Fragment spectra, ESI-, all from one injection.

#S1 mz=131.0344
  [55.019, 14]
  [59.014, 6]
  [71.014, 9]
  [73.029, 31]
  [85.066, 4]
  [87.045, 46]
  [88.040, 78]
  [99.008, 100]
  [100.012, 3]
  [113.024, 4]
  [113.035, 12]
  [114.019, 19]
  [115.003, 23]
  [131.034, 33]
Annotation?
The ion is C5H7O4-. Confidence 1.00. Elutes at 47 s. Energy setting: 30.
Peaks: 131.034 = C5H7O4- (precursor) | 115.003 = C4H3O4- loss of CH4 | 113.024 = C5H5O3- loss of H2O | 99.008 = C4H3O3- loss of CH4O | 87.045 = C4H7O2- loss of CO2 | 73.029 = C3H5O2- loss of C2H2O2 | 71.014 = C3H3O2- loss of C2H4O2 | 59.014 = C2H3O2- loss of C3H4O2 | 55.019 = C3H3O- loss of C2H4O3

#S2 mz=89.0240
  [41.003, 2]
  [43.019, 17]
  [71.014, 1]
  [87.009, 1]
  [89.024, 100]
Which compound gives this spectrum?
The ion is C3H5O3-. Confidence 1.00. Elutes at 48 s. Energy setting: 30.
Peaks: 89.024 = C3H5O3- (precursor) | 71.014 = C3H3O2- loss of H2O | 43.019 = C2H3O- loss of CH2O2 | 41.003 = C2HO- loss of CH4O2

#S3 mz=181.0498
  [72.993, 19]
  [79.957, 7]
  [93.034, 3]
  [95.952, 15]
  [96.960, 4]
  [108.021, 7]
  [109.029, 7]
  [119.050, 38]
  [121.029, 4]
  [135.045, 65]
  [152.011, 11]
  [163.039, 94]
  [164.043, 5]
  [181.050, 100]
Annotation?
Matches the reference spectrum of Hydroxyphenyllactic acid. Formula C9H10O4, ion [M-H]-, structure Oc1ccc(CC(O)C(=O)O)cc1. (Phenylpropanoids and polyketides > Phenylpropanoic acids). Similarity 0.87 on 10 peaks. Elutes at 48 s. Energy setting: 30.
Peaks: 181.050 = C9H9O4- (precursor) | 163.039 = C9H7O3- loss of H2O | 135.045 = C8H7O2- loss of CH2O2 | 121.029 = C7H5O2- loss of C2H4O2 | 119.050 = C8H7O- loss of CH2O3 | 93.034 = C6H5O- (piece *c1ccc(O)cc1) | 72.993 = C2HO3-

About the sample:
Sample origin: Medicago sativa (alfalfa silage)
Instrument: Thermo Orbitrap Exploris 120
Material: alfalfa silage
Method: negative mode
Treatment: Lactiplantibacillus plantarum BX62 inoculation
This injection: chromatography: Reversed phase; Phenomenex Kinetex HILIC (50 x 2.1 mm, 2.6 μm); factor: BX62 inoculation; sample source: BX62 Silage
Data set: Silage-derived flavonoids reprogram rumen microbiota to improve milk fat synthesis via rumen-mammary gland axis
